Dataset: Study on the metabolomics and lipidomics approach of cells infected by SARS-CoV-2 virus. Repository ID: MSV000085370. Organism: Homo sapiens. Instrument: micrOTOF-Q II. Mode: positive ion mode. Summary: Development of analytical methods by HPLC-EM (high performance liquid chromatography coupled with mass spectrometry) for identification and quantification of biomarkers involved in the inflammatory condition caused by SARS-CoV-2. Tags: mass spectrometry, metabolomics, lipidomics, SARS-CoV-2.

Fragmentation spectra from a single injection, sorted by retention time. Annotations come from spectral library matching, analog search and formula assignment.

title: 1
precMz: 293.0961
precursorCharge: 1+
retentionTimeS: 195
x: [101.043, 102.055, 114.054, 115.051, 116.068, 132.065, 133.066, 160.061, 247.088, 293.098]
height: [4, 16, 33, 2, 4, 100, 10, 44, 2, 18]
ion: [null, null, "C5H8NO2+ loss of C5H9NO6", null, null, "C5H10NO3+ loss of C5H7NO5", null, "C9H8N2O+•", null, "C10H17N2O8+ (precursor)"]
Interpretation: [M+H]+, C10H16N2O8, O=C(O)CN(CCN(CC(=O)O)CC(=O)O)CC(=O)O, EDTA [level 2] Stereochemistry is not determined. Belongs to Carboxylic acids and derivatives.

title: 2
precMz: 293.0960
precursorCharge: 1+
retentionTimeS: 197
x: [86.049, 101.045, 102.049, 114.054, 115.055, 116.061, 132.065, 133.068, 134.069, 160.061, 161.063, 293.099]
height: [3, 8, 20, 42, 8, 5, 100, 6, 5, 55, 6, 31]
ion: [null, null, null, "C5H8NO2+ loss of C5H9NO6", null, null, "C5H10NO3+ loss of C5H7NO5", null, null, null, null, "C10H17N2O8+ (precursor)"]
Interpretation: EDTA, O=C(O)CN(CCN(CC(=O)O)CC(=O)O)CC(=O)O; C10H16N2O8, [M+H]+. No standard was run. Class: Carboxylic acids and derivatives. Confidence 0.95.
Possible structures for C10H16N2O8 [M+H]+ (probability): EDTA, O=C(O)CN(CCN(CC(=O)O)CC(=O)O)CC(=O)O, p=0.95 | not listed, p=0.05

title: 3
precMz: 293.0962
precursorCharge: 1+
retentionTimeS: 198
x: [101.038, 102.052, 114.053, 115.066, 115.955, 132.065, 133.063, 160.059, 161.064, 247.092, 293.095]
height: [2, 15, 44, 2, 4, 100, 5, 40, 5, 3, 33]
ion: [null, null, null, null, null, "C5H10NO3+ loss of C5H7NO5", "C9H9O+ loss of CH8N2O7", "C6H10NO4+ loss of C4H7NO4", null, null, "C10H17N2O8+ (precursor)"]
Interpretation: EDTA, O=C(O)CN(CCN(CC(=O)O)CC(=O)O)CC(=O)O; C10H16N2O8, [M+H]+. No standard was run. Class: Carboxylic acids and derivatives. Confidence 0.95.
Possible structures for C10H16N2O8 [M+H]+ (probability): EDTA, O=C(O)CN(CCN(CC(=O)O)CC(=O)O)CC(=O)O, p=0.95 | not listed, p=0.05

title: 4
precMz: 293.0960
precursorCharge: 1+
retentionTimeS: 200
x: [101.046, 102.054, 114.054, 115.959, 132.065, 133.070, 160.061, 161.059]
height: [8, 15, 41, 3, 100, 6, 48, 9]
ion: [null, "C4H8NO2+ loss of C6H9NO6", "C5H8NO2+ loss of C5H9NO6", null, "C5H10NO3+ loss of C5H7NO5", null, "C9H8N2O+•", null]
Interpretation: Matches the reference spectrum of EDTA. Formula C10H16N2O8, ion [M+H]+, structure O=C(O)CN(CCN(CC(=O)O)CC(=O)O)CC(=O)O.

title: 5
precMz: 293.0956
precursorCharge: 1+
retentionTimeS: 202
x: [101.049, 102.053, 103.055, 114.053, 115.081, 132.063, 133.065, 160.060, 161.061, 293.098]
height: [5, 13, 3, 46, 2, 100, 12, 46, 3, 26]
ion: [null, "C4H8NO2+ loss of C6H9NO6", null, "C5H8NO2+ loss of C5H9NO6", null, null, null, "C6H10NO4+ loss of C4H7NO4", null, "C10H17N2O8+ (precursor)"]
Interpretation: [M+H]+, C10H16N2O8, O=C(O)CN(CCN(CC(=O)O)CC(=O)O)CC(=O)O, EDTA [level 2]

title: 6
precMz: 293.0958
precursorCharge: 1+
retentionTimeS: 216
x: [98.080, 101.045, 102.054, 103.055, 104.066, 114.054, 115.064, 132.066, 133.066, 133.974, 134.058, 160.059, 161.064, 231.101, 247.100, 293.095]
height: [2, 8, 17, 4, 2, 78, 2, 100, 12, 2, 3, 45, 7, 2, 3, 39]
ion: [null, null, "C4H8NO2+ loss of C6H9NO6", null, null, "C5H8NO2+ loss of C5H9NO6", null, "C5H10NO3+ loss of C5H7NO5", null, null, null, "C6H10NO4+ loss of C4H7NO4", null, null, null, "C10H17N2O8+ (precursor)"]
Interpretation: EDTA, O=C(O)CN(CCN(CC(=O)O)CC(=O)O)CC(=O)O; C10H16N2O8, [M+H]+. No standard was run. Confidence 0.95.
Possible structures for C10H16N2O8 [M+H]+ (probability): EDTA, O=C(O)CN(CCN(CC(=O)O)CC(=O)O)CC(=O)O, p=0.95 | not listed, p=0.05

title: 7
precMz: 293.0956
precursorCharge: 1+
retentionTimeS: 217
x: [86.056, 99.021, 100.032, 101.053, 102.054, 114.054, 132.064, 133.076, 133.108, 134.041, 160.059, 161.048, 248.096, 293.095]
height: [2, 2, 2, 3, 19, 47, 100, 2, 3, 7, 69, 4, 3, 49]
ion: [null, null, null, null, "C4H8NO2+ loss of C6H9NO6", "C5H8NO2+ loss of C5H9NO6", "C5H10NO3+ loss of C5H7NO5", null, null, null, "C6H10NO4+ loss of C4H7NO4", null, null, "C10H17N2O8+ (precursor)"]
Interpretation: C10H16N2O8, seen as [M+H]+. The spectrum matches EDTA, O=C(O)CN(CCN(CC(=O)O)CC(=O)O)CC(=O)O (MSI level 2). (Organic acids and derivatives > Carboxylic acids and derivatives)

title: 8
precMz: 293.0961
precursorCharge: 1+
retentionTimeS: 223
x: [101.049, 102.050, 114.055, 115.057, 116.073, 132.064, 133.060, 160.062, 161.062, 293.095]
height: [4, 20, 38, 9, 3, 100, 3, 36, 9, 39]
ion: [null, null, "C5H8NO2+ loss of C5H9NO6", null, null, "C5H10NO3+ loss of C5H7NO5", null, "C9H8N2O+•", null, "C10H17N2O8+ (precursor)"]
Interpretation: EDTA, O=C(O)CN(CCN(CC(=O)O)CC(=O)O)CC(=O)O; C10H16N2O8, [M+H]+. No standard was run. Confidence 0.93.
Possible structures for C10H16N2O8 [M+H]+ (probability): EDTA, O=C(O)CN(CCN(CC(=O)O)CC(=O)O)CC(=O)O, p=0.93 | not listed, p=0.07

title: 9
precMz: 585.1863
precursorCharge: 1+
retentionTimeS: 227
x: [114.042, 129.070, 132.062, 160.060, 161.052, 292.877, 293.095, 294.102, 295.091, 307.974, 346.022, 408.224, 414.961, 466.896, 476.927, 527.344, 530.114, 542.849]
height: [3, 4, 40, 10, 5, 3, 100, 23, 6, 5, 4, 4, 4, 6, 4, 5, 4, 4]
ion: [null, "C10H9+", null, "C6H10NO4+", null, null, "C10H17N2O8+", null, "C13H15N2O6+", null, null, null, null, null, null, null, null, null]
Interpretation: Ion formula C20H33N4O16+; adduct and structure open. Class: Carboxylic acids and derivatives. Confidence 0.98.

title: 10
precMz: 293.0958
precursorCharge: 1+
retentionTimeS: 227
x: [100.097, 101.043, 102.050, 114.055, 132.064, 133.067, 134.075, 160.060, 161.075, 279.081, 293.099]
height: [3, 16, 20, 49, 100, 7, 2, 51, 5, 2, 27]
ion: [null, null, null, "C5H8NO2+ loss of C5H9NO6", "C5H10NO3+ loss of C5H7NO5", null, null, "C6H10NO4+ loss of C4H7NO4", null, null, "C10H17N2O8+ (precursor)"]
Interpretation: EDTA, O=C(O)CN(CCN(CC(=O)O)CC(=O)O)CC(=O)O; C10H16N2O8, [M+H]+. No standard was run. Class: Carboxylic acids and derivatives. Confidence 0.95.
Possible structures for C10H16N2O8 [M+H]+ (probability): EDTA, O=C(O)CN(CCN(CC(=O)O)CC(=O)O)CC(=O)O, p=0.95 | not listed, p=0.05

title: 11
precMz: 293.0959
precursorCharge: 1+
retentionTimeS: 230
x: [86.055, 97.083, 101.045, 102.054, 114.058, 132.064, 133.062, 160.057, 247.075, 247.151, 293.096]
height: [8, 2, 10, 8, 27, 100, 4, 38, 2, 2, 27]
ion: [null, null, null, "C4H8NO2+ loss of C6H9NO6", null, "C5H10NO3+ loss of C5H7NO5", null, null, null, null, "C10H17N2O8+ (precursor)"]
Interpretation: EDTA, O=C(O)CN(CCN(CC(=O)O)CC(=O)O)CC(=O)O; C10H16N2O8, [M+H]+. No standard was run. Confidence 0.93.
Possible structures for C10H16N2O8 [M+H]+ (probability): EDTA, O=C(O)CN(CCN(CC(=O)O)CC(=O)O)CC(=O)O, p=0.93 | not listed, p=0.07

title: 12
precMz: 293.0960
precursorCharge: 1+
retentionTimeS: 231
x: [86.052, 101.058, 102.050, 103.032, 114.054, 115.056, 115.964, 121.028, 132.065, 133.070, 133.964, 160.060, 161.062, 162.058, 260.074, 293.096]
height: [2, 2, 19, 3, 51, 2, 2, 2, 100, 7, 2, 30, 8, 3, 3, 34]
ion: [null, null, null, null, "C5H8NO2+ loss of C5H9NO6", null, null, null, "C5H10NO3+ loss of C5H7NO5", null, null, "C6H10NO4+ loss of C4H7NO4", null, null, null, "C10H17N2O8+ (precursor)"]
Interpretation: EDTA, O=C(O)CN(CCN(CC(=O)O)CC(=O)O)CC(=O)O; C10H16N2O8, [M+H]+. No standard was run. Confidence 0.94.
Possible structures for C10H16N2O8 [M+H]+ (probability): EDTA, O=C(O)CN(CCN(CC(=O)O)CC(=O)O)CC(=O)O, p=0.94 | not listed, p=0.06

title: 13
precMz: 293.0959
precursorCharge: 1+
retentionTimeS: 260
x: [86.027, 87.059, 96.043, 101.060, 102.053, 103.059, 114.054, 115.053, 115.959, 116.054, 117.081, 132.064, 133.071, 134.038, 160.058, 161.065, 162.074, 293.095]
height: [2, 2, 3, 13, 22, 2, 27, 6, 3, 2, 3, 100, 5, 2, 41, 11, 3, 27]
ion: [null, null, null, "C5H9O2+ loss of C5H8N2O6", null, null, "C5H8NO2+ loss of C5H9NO6", "C9H7+ loss of CH10N2O8", null, null, null, "C5H10NO3+ loss of C5H7NO5", null, null, null, null, null, "C10H17N2O8+ (precursor)"]
Interpretation: EDTA, O=C(O)CN(CCN(CC(=O)O)CC(=O)O)CC(=O)O; C10H16N2O8, [M+H]+. No standard was run. Confidence 0.93.
Possible structures for C10H16N2O8 [M+H]+ (probability): EDTA, O=C(O)CN(CCN(CC(=O)O)CC(=O)O)CC(=O)O, p=0.93 | not listed, p=0.07

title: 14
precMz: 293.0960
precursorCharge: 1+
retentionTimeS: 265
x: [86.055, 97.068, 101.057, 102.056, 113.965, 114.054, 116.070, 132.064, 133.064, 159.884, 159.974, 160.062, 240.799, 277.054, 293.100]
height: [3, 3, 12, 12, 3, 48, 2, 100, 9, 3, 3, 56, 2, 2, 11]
ion: [null, null, null, null, null, "C5H8NO2+ loss of C5H9NO6", null, "C5H10NO3+ loss of C5H7NO5", "C9H9O+ loss of CH8N2O7", null, null, "C9H8N2O+•", null, null, null]
Interpretation: EDTA, O=C(O)CN(CCN(CC(=O)O)CC(=O)O)CC(=O)O; C10H16N2O8, [M+H]+. No standard was run. Class: Carboxylic acids and derivatives. Confidence 0.93.
Possible structures for C10H16N2O8 [M+H]+ (probability): EDTA, O=C(O)CN(CCN(CC(=O)O)CC(=O)O)CC(=O)O, p=0.93 | not listed, p=0.07

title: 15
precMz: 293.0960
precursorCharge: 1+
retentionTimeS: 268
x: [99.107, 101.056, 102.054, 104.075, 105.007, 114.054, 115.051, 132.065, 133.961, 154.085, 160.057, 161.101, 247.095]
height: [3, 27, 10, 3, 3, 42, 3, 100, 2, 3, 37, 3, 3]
ion: [null, null, "C4H8NO2+ loss of C6H9NO6", null, null, "C5H8NO2+ loss of C5H9NO6", null, "C5H10NO3+ loss of C5H7NO5", null, null, null, null, null]
Interpretation: EDTA, O=C(O)CN(CCN(CC(=O)O)CC(=O)O)CC(=O)O; C10H16N2O8, [M+H]+. No standard was run. Class: Carboxylic acids and derivatives. Confidence 0.92.
Possible structures for C10H16N2O8 [M+H]+ (probability): EDTA, O=C(O)CN(CCN(CC(=O)O)CC(=O)O)CC(=O)O, p=0.92 | not listed, p=0.08

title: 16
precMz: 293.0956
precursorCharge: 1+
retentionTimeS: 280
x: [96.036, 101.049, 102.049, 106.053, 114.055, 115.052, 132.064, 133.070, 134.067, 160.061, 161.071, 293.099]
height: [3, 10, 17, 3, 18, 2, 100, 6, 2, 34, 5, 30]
ion: [null, null, null, null, "C5H8NO2+ loss of C5H9NO6", null, "C5H10NO3+ loss of C5H7NO5", null, null, null, "C9H9N2O+ loss of CH8O7", "C10H17N2O8+ (precursor)"]
Interpretation: EDTA, O=C(O)CN(CCN(CC(=O)O)CC(=O)O)CC(=O)O; C10H16N2O8, [M+H]+. No standard was run. Class: Carboxylic acids and derivatives. Confidence 0.93.
Possible structures for C10H16N2O8 [M+H]+ (probability): EDTA, O=C(O)CN(CCN(CC(=O)O)CC(=O)O)CC(=O)O, p=0.93 | not listed, p=0.07

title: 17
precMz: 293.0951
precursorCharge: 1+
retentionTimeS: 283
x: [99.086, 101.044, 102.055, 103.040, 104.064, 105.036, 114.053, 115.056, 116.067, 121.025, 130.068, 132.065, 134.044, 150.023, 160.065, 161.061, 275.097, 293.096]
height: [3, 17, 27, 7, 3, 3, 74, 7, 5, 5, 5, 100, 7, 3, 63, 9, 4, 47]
ion: [null, null, "C4H8NO2+ loss of C6H9NO6", null, null, null, "C5H8NO2+ loss of C5H9NO6", null, null, null, null, "C5H10NO3+ loss of C5H7NO5", "C4H8NO4+ loss of C6H9NO4", null, null, null, null, "C10H17N2O8+ (precursor)"]
Interpretation: EDTA, O=C(O)CN(CCN(CC(=O)O)CC(=O)O)CC(=O)O; C10H16N2O8, [M+H]+. No standard was run. Confidence 0.93.
Possible structures for C10H16N2O8 [M+H]+ (probability): EDTA, O=C(O)CN(CCN(CC(=O)O)CC(=O)O)CC(=O)O, p=0.93 | not listed, p=0.07

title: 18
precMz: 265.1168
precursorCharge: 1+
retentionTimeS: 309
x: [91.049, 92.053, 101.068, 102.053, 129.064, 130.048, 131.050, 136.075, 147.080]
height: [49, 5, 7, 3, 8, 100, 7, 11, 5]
ion: ["C2H7N2O2+ loss of C11H10O2", null, null, null, "C5H9N2O2+ loss of C8H8O2", "C5H8NO3+ loss of C8H9NO", null, "C8H10NO+ loss of C5H7NO3", "C10H11O+ loss of C3H6N2O3"]
Interpretation: Phenylacetylglutamine, C13H16N2O4, [M+H]+, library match (level 2). SMILES NC(=O)CCC(NC(=O)Cc1ccccc1)C(=O)O. Compound class: Organic acids and derivatives / Carboxylic acids and derivatives.

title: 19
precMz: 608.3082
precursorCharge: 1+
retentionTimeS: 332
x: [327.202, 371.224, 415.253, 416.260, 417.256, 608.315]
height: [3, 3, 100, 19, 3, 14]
ion: [null, null, "C18H39O10+ loss of C6H11NO6", "C21H38NO7+ loss of C3H12O9", null, "C24H50NO16+ (precursor)"]
Interpretation: Ion C24H50NO16+, likely [M+NH4]+ of C24H46O16; structure open. Confidence 0.95.
Possible structures for C24H46O16 [M+NH4]+ (probability): O=C(O)C1OC(OCCOCCOCCOCCOCCOCCOCCOCCOCCO)C(O)C(O)C1O (in silico), p=0.19 | not listed, p=0.81

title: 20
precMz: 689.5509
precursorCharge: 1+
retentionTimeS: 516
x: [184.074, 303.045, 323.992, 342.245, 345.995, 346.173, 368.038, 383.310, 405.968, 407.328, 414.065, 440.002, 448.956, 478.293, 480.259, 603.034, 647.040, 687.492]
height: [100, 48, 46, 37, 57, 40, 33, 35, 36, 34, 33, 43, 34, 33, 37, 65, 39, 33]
ion: ["C12H10NO+", null, null, null, null, null, null, null, null, "C22H48O4P+", null, null, null, null, null, null, null, null]
Interpretation: Level 3: SM 33:1;O2 | C38H77N2O6P | [M+H]+.
